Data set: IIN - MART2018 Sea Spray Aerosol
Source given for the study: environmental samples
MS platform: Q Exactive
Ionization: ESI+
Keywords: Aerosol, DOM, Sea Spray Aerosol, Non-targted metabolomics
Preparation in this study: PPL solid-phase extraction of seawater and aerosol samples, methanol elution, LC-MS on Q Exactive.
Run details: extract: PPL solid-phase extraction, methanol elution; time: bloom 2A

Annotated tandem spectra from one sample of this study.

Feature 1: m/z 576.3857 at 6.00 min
m/z 558.3749 100 [C33H52NO6+ (H2O lost)]; 576.3845 78 [C33H54NO7+ precursor]; 114.0542 27 [C5H8NO2+]; 540.3645 9 [C33H50NO5+ (2 H2O lost)]; 93.0693 6 [C7H9+]; 132.0646 6 [C5H10NO3+]; 131.0846 5 [C10H11+]; 107.0848 5 [C8H11+]; 119.0847 5 [C9H11+]; 145.1002 5 [C11H13+]
The ion is C33H54NO7+.

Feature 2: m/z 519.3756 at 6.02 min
m/z 519.3762 100 [C30H51N2O5+ precursor]; 264.2304 16 [C17H30NO+]; 501.3654 14 [C30H49N2O4+ (H2O lost)]; 246.2201 10 [C17H28N+]; 442.3286 8 [C28H44NO3+ (C2H7NO2 lost)]; 483.3552 1 [C30H47N2O3+ (2 H2O lost)]; 140.1061 1 [C8H14NO+]; 196.1318 1 [C11H18NO2+]; 96.0802 1 [C6H10N+]; 119.0847 1 [C9H11+]
The ion is C30H51N2O5+.

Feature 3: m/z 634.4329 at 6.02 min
m/z 89.0591 100 [C4H9O2+]; 133.0850 52 [C6H13O3+]; 103.0747 32 [C5H11O2+]; 147.1006 30 [C7H15O3+]; 101.0590 16 [C5H9O2+]; 87.0435 14 [C4H7O2+]; 191.1265 11 [C9H19O4+]; 177.1109 10 [C8H17O4+]; 205.1418 5 [C10H21O4+]; 161.1162 5 [C8H17O3+]
Likely formula C29H60O13 ([M+NH4]+, ion C29H64NO13+). Likely class: Organooxygen compounds.

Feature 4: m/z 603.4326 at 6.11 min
m/z 603.4327 100 [C35H59N2O6+ precursor]; 585.4223 36 [C35H57N2O5+ (H2O lost)]; 264.2304 25 [C17H30NO+]; 246.2200 16 [C17H28N+]; 567.4117 11 [C35H55N2O4+ (2 H2O lost)]; 508.3753 4 [C33H50NO3+ (C2H9NO3 lost)]; 526.3853 3 [C33H52NO4+ (C2H7NO2 lost)]; 140.1060 3 [C8H14NO+]; 153.1138 3; 96.0801 2 [C6H10N+]
The ion is C35H59N2O6+.

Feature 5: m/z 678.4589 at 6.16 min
m/z 89.0592 100 [C4H9O2+]; 133.0851 57 [C6H13O3+]; 103.0747 26 [C5H11O2+]; 147.1006 25 [C7H15O3+]; 87.0436 14 [C4H7O2+]; 101.0591 12 [C5H9O2+]; 191.1266 10 [C9H19O4+]; 177.1111 10 [C8H17O4+]
Likely formula C31H64O14 ([M+NH4]+, ion C31H68NO14+). Likely class: Organooxygen compounds.

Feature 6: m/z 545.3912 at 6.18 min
m/z 545.3920 100 [C32H53N2O5+ precursor]; 527.3815 16 [C32H51N2O4+ (H2O lost)]; 264.2304 14 [C17H30NO+]; 246.2202 9 [C17H28N+]; 468.3441 8 [C30H46NO3+ (C2H7NO2 lost)]; 222.1476 2 [C13H20NO2+]; 509.3758 2; 140.1059 1 [C8H14NO+]; 240.1576 1 [C13H22NO3+]; 96.0802 1 [C6H10N+]
The ion is C32H53N2O5+.

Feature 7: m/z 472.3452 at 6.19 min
m/z 103.0747 100 [C5H11O2+]; 89.0592 47 [C4H9O2+]; 161.1163 41 [C8H17O3+]; 117.0903 33 [C6H13O2+]; 147.1007 28 [C7H15O3+]; 101.0591 18 [C5H9O2+]; 205.1422 15 [C10H21O4+]; 455.3189 13 [C22H47O9+ (NH3 lost)]; 219.1581 12 [C11H23O4+]; 175.1317 10 [C9H19O3+]
Likely formula C22H46O9 ([M+NH4]+, ion C22H50NO9+). Likely class: Organooxygen compounds.

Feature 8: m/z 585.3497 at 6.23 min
m/z 585.3503 100 [C33H49N2O7+ precursor]; 168.1374 25 [C10H18NO+]; 541.3226 21 [C31H45N2O6+ (C2H4O lost)]; 567.3389 8 [C33H47N2O6+ (H2O lost)]; 485.3369 8; 523.3091 8; 96.0800 7 [C6H10N+]; 535.3135 7 [C32H43N2O5+ (CH6O2 lost)]; 93.0692 7 [C7H9+]; 105.0691 7 [C8H9+]
The ion is C33H49N2O7+.

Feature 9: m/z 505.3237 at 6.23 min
m/z 487.3131 100 [C28H43N2O5+ (H2O lost)]; 505.3224 78 [C28H45N2O6+ precursor]; 469.3028 38 [C28H41N2O4+ (2 H2O lost)]; 389.2777 6 [C23H37N2O3+]; 425.3134 5 [C27H41N2O2+ (CH4O4 lost)]
The ion is C28H45N2O6+.

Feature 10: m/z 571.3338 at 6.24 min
m/z 527.3442 100 [C31H47N2O5+ (CO2 lost)]; 571.3332 22 [C32H47N2O7+ precursor]; 178.1213 13 [C11H16NO+]; 509.3339 12 [C31H45N2O4+ (CH2O3 lost)]; 150.0904 8 [C9H12NO+]; 94.0645 7 [C6H8N+]; 150.1267 6 [C10H16N+]; 318.2406 6 [C20H32NO2+]; 96.0801 6 [C6H10N+]; 450.2976 6 [C29H40NO3+]
Likely formula C32H46N2O7 ([M+H]+, ion C32H47N2O7+).

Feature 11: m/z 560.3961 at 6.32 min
m/z 89.0592 100 [C4H9O2+]; 103.0747 96 [C5H11O2+]; 147.1006 53 [C7H15O3+]; 133.0851 27 [C6H13O3+]; 101.0591 27 [C5H9O2+]; 161.1162 25 [C8H17O3+]; 205.1422 17 [C10H21O4+]; 117.0902 16 [C6H13O2+]; 87.0436 13 [C4H7O2+]; 191.1266 11 [C9H19O4+]
Likely formula C26H54O11 ([M+NH4]+, ion C26H58NO11+). Likely class: Organooxygen compounds.

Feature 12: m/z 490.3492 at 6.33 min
m/z 430.3288 100 [C27H44NO3+ (C2H4O2 lost)]; 490.3518 71 [C29H48NO5+ precursor]; 273.2195 38 [C19H29O+]; 412.3183 24 [C27H42NO2+ (C2H6O3 lost)]; 383.2918 23 [C26H39O2+]; 255.2090 16 [C19H27+]; 161.1314 15 [C12H17+]; 472.3453 9; 110.0957 6 [C7H12N+]; 121.0640 6 [C8H9O+]
The ion is C29H48NO5+.

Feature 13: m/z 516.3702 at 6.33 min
m/z 103.0746 100 [C5H11O2+]; 89.0591 93 [C4H9O2+]; 147.1005 73 [C7H15O3+]; 133.0850 30 [C6H13O3+]; 161.1161 29 [C8H17O3+]; 101.0590 25 [C5H9O2+]; 117.0902 21 [C6H13O2+]; 205.1420 17 [C10H21O4+]; 191.1264 13 [C9H19O4+]; 87.0435 10 [C4H7O2+]
Likely formula C24H50O10 ([M+NH4]+, ion C24H54NO10+). Likely class: Organooxygen compounds.

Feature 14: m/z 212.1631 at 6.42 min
m/z 212.1634 100 [C12H22NO2+ precursor]; 166.1580 70 [C11H20N+ (CH2O2 lost)]; 149.1316 54 [C11H17+ (CH5NO2 lost)]; 83.0851 32 [C6H11+]; 81.0695 23 [C6H9+]; 93.0693 22 [C7H9+]; 107.0849 19 [C8H11+]; 167.1422 17 [C11H19O+ (CH3NO lost)]; 88.9520 17; 184.1684 12 [C11H22NO+ (CO lost)]
The ion is C12H22NO2+.

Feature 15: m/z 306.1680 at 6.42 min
m/z 288.1576 100 [C17H22NO3+ (H2O lost)]; 306.1679 71 [C17H24NO4+ precursor]; 260.1628 32 [C16H22NO2+ (CH2O2 lost)]; 202.1212 11 [C13H16NO+]; 218.1525 9 [C14H20NO+ (C3H4O3 lost)]; 242.1521 7 [C16H20NO+ (CH2O2 + H2O lost)]; 176.1057 7 [C11H14NO+]; 232.1681 6 [C15H22NO+ (C2H2O3 lost)]; 148.0747 6 [C9H10NO+]; 162.0900 5 [C10H12NO+]
Likely formula C17H23NO4 ([M+H]+, ion C17H24NO4+).

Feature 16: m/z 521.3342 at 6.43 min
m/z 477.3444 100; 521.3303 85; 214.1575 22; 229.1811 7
Unassigned.

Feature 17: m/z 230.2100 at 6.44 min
m/z 90.0908 100 [C4H12NO+]; 95.0849 82 [C7H11+]; 212.1633 19; 113.0953 9 [C7H13O+]; 230.2107 9 [C13H28NO2+ precursor]; 83.0851 7 [C6H11+]; 166.1579 5 [C11H20N+ (C2H8O2 lost)]; 149.1314 4 [C11H17+ (C2H11NO2 lost)]
The ion is C13H28NO2+.

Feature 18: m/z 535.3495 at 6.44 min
m/z 491.3597 100 [C32H47N2O2+ (CO2 lost)]; 535.3506 85 [C33H47N2O4+ precursor]; 473.3493 47 [C32H45N2O+ (CH2O3 lost)]; 202.1574 28 [C14H20N+]; 245.1756 27 [C16H23NO+•]; 217.1810 20 [C15H23N+•]; 216.1732 15 [C15H22N+]; 322.2505 15 [C23H32N+]; 230.1523 9 [C15H20NO+]; 286.2145 4 [C19H28NO+]
Best ion formula, uncertain: C33H47N2O4+.

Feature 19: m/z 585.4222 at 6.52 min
m/z 246.2201 100 [C17H28N+]; 567.4214 53; 214.1577 18 [C15H20N+]; 229.1811 16 [C16H23N+•]; 525.3640 15 [C32H49N2O4+ (C3H8O lost)]; 505.3394 14 [C32H45N2O3+ (C3H12O2 lost)]; 549.3482 13; 168.1375 12 [C10H18NO+]; 96.0802 9 [C6H10N+]; 523.3848 8 [C33H51N2O3+ (C2H6O2 lost)]
The ion is C35H57N2O5+. Another ion of the same compound would help confirm this.

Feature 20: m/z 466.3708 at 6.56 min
m/z 466.3712 100 [C24H52NO7+ precursor]; 272.2566 38 [C16H34NO2+]; 228.2307 32 [C14H30NO+]; 316.2826 11 [C18H38NO3+]; 404.3344 11 [C22H46NO5+ (C2H6O2 lost)]; 360.3084 7 [C20H42NO4+]; 448.3606 7 [C24H50NO6+ (H2O lost)]; 88.0751 4 [C4H10NO+]; 102.0906 4 [C5H12NO+]; 146.1165 3 [C7H16NO2+]
Best ion formula, uncertain: C24H52NO7+.

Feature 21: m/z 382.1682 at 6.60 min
m/z 159.0642 100 [C7H11O4+]; 189.0745 43 [C8H13O5+]; 117.0538 10 [C5H9O3+]; 147.0642 4 [C6H11O4+]
Likely formula C15H24O10 ([M+NH4]+, ion C15H28NO10+).
Ranked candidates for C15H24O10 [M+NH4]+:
- CC(=O)OCC(COC(C)=O)OCOC(COC(C)=O)COC(C)=O (in silico) 6%
- CC(=O)OCC(COCOCC(COC(C)=O)OC(C)=O)OC(C)=O (in silico) 4%
- none of these 90%

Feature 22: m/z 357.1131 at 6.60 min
m/z 297.0925 100 [C12H18NaO7+ (C2H4O2 lost)]; 357.1135 75 [C14H22NaO9+ precursor]; 159.0641 23 [C7H11O4+]; 230.1846 10; 237.0718 9 [C10H14NaO5+]; 215.1606 6; 229.1809 6; 275.1106 5 [C12H19O7+ (C2H3NaO2 lost)]
Likely formula C14H22O9 ([M+Na]+, ion C14H22NaO9+).
Ranked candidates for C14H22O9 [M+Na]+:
- [2-acetyloxy-3-(2,3-diacetyloxypropoxy)propyl] acetate, CC(=O)OCC(COCC(COC(C)=O)OC(C)=O)OC(C)=O 43%
- CC(=O)OCC(COC(C)=O)OCC(COC(C)=O)OC(C)=O 13%
- CC(=O)OCC(COC(C)=O)OC(COC(C)=O)COC(C)=O 9%
- none of these 35%

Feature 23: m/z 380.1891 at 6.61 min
m/z 81.0333 100 [C5H5O+]; 89.0591 97 [C4H9O2+]; 159.0644 69 [C7H11O4+]; 201.0745 66 [C9H13O5+]; 141.0537 51 [C7H9O3+]; 303.1054 47 [C13H19O8+ (C3H11NO lost)]; 229.1802 44; 85.0644 41 [C5H9O+]; 103.0746 33 [C5H11O2+]; 81.0698 32 [C6H9+]
The ion is C16H30NO9+. Likely class: Carboxylic acids and derivatives.

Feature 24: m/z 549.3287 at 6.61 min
m/z 487.3289 100 [C32H43N2O2+ (CH2O3 lost)]; 549.3260 93 [C33H45N2O5+ precursor]; 531.3181 54 [C33H43N2O4+ (H2O lost)]; 469.3182 47 [C32H41N2O+ (CH4O4 lost)]; 505.3389 41 [C32H45N2O3+ (CO2 lost)]; 336.2302 28 [C23H30NO+]; 459.3341 18 [C31H43N2O+ (C2H2O4 lost)]; 513.3066 16 [C33H41N2O3+ (2 H2O lost)]; 318.2195 9 [C23H28N+]; 241.1444 9
Best ion formula, uncertain: C33H45N2O5+.

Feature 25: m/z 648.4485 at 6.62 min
m/z 89.0592 100 [C4H9O2+]; 133.0850 59 [C6H13O3+]; 103.0747 26 [C5H11O2+]; 147.1006 25 [C7H15O3+]; 192.1370 20 [C12H18NO+]; 177.1111 13 [C8H17O4+]; 87.0435 12 [C4H7O2+]; 101.0590 11 [C5H9O2+]; 191.1264 10 [C9H19O4+]; 193.1405 9
The ion is C30H66NO13+. Likely class: Organooxygen compounds.

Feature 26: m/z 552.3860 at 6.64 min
m/z 552.3867 100 [C31H54NO7+ precursor]; 516.3649 63 [C31H50NO5+ (2 H2O lost)]; 534.3754 44 [C31H52NO6+ (H2O lost)]; 498.3546 38 [C31H48NO4+ (3 H2O lost)]; 480.3444 8 [C31H46NO3+ (H8O4 lost)]; 98.0935 6; 206.1526 3 [C13H20NO+]
The ion is C31H54NO7+.

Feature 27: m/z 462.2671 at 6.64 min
m/z 117.0538 100 [C5H9O3+]; 427.2299 98 [C22H35O8+ (H2O + NH3 lost)]; 367.2092 60 [C20H31O6+ (C2H9NO3 lost)]; 349.1987 44 [C20H29O5+]; 215.1418 30 [C15H19O+]; 233.1521 29 [C15H21O2+]; 191.1417 26 [C13H19O+]; 173.1314 21 [C13H17+]; 203.1419 20 [C14H19O+]; 187.1468 17 [C14H19+]
Likely formula C22H36O9 ([M+NH4]+, ion C22H40NO9+).

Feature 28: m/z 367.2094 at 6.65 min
m/z 367.2087 100 [C20H31O6+ precursor]; 85.0643 96 [C5H9O+]; 358.2175 18; 117.0538 16 [C5H9O3+]; 233.1520 15 [C15H21O2+]; 107.0848 13 [C8H11+]; 205.1573 12 [C14H21O+]; 119.0847 12 [C9H11+]; 175.1469 12 [C13H19+]; 159.1158 12 [C12H15+]
The ion is C20H31O6+. May be an in-source fragment of 27.

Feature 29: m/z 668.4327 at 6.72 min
m/z 668.4350 100 [C36H62NO10+ precursor]; 88.0388 24 [C3H6NO2+]; 650.4233 14 [C36H60NO9+ (H2O lost)]; 298.1994 11 [C16H28NO4+]; 121.1004 9 [C9H13+]; 107.0848 9 [C8H11+]; 111.0797 8 [C7H11O+]; 175.1471 6 [C13H19+]; 119.0847 5 [C9H11+]; 280.1888 5 [C16H26NO3+]
The ion is C36H62NO10+.

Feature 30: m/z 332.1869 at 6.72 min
m/z 248.1299 100 [C11H22NO3S+ (C5H8O lost)]; 202.1246 33 [C10H20NOS+]; 169.1034 32 [C10H17S+]; 184.1142 24 [C10H18NS+]; 167.0878 18 [C10H15S+]; 198.1475 17 [C11H20NO2+]; 296.1659 12 [C16H26NO2S+ (2 H2O lost)]; 186.1298 10 [C10H20NS+]; 127.0567 9 [C7H11S+]; 270.1868 8 [C15H28NOS+ (CH2O3 lost)]
Likely formula C16H29NO4S ([M+H]+, ion C16H30NO4S+).

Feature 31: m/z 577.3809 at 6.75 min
m/z 577.3805 100 [C32H53N2O7+ precursor]; 559.3704 27 [C32H51N2O6+ (H2O lost)]; 437.2976 10 [C24H41N2O5+]; 170.1526 9 [C10H20NO+]; 541.3596 5 [C32H49N2O5+ (2 H2O lost)]; 177.0896 2 [C11H13O2+]; 112.1112 2 [C7H14N+]; 461.3341 2 [C27H45N2O4+]; 515.3805 1 [C31H51N2O4+ (CH2O3 lost)]; 501.3283 1 [C29H45N2O5+ (C3H8O2 lost)]
Best ion formula, uncertain: C32H53N2O7+.

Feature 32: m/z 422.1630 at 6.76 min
m/z 159.0641 100 [C7H11O4+]; 117.0537 98 [C5H9O3+]; 345.1157 73 [C15H21O9+ (C2H7NO2 lost)]; 229.0692 61 [C10H13O6+]; 303.1934 32; 113.0225 32 [C5H5O3+]; 175.0741 21 [C11H11O2+]; 107.0847 20 [C8H11+]; 387.1259 16 [C17H23O10+ (H2O + NH3 lost)]; 109.1004 15 [C8H13+]
The ion is C17H28NO11+. Likely class: Glycerolipids.

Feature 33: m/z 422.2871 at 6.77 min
m/z 159.0641 100 [C7H11O4+]; 117.0538 96 [C5H9O3+]; 345.1158 78; 229.0692 60; 303.1934 31 [C19H27O3+]; 113.0225 30 [C5H5O3+]; 175.0741 18 [C11H11O2+]; 107.0848 17 [C8H11+]; 387.1260 17; 109.1004 14 [C8H13+]
The ion is C24H40NO5+.

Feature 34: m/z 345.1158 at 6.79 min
m/z 117.0538 100 [C5H9O3+]; 113.0226 64 [C5H5O3+]; 229.0693 62 [C10H13O6+]; 345.1162 26 [C15H21O9+ precursor]; 85.0279 19 [C4H5O2+]; 169.0485 9 [C8H9O4+]; 183.0642 6 [C9H11O4+]; 187.0589 6 [C8H11O5+]; 159.0643 5 [C7H11O4+]; 75.0438 4 [C3H7O2+]
Best ion formula, uncertain: C15H21O9+. Co-elutes with 32, which gives this ion as a fragment: possibly formed in the source.

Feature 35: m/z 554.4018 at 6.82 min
m/z 554.4041 100 [C31H56NO7+ precursor]; 536.3915 23 [C31H54NO6+ (H2O lost)]; 518.3807 20 [C31H52NO5+ (2 H2O lost)]; 156.1010 14 [C8H14NO2+]; 312.2148 13 [C17H30NO4+]; 184.2049 10 [C12H26N+]; 462.3549 9 [C28H48NO4+ (C3H8O3 lost)]; 444.3439 9 [C28H46NO3+]; 238.1786 9 [C14H24NO2+]; 95.0849 8 [C7H11+]
The ion is C31H56NO7+.

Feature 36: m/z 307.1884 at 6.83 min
m/z 151.0744 100 [C9H11O2+]; 207.1366 43 [C13H19O2+]; 189.1261 28 [C13H17O+]; 307.1881 25 [C18H27O4+ precursor]; 123.0796 12 [C8H11O+]; 249.1468 7 [C15H21O3+ (C3H6O lost)]; 231.1365 7 [C15H19O2+ (C3H8O2 lost)]; 109.0641 6 [C7H9O+]; 289.1780 6 [C18H25O3+ (H2O lost)]; 213.1260 4 [C15H17O+ (C3H10O3 lost)]
The ion is C18H27O4+.

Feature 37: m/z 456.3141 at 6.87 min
m/z 131.0695 100 [C6H11O3+]; 103.0747 13 [C5H11O2+]; 117.0903 12 [C6H13O2+]; 175.1318 5 [C9H19O3+]; 189.1109 5 [C9H17O4+]
Likely formula C21H42O9 ([M+NH4]+, ion C21H46NO9+).
Ranked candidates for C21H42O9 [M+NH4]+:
- CC(O)COC(C)COC(C)COC(C)COC(C)COC(C)COC(C)C(=O)O (in silico) 19%
- CC(O)COC(C)COC(C)COC(C)COC(C)COC(C)COCCC(=O)O 8%
- none of these 73%

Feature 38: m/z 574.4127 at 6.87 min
m/z 103.0747 100 [C5H11O2+]; 89.0592 65 [C4H9O2+]; 147.1006 39 [C7H15O3+]; 161.1162 36 [C8H17O3+]; 117.0902 32 [C6H13O2+]; 101.0591 26 [C5H9O2+]; 133.0851 23 [C6H13O3+]; 115.0746 18 [C6H11O2+]; 205.1422 17 [C10H21O4+]; 219.1576 12 [C11H23O4+]
Likely formula C27H56O11 ([M+NH4]+, ion C27H60NO11+). Likely class: Organooxygen compounds.
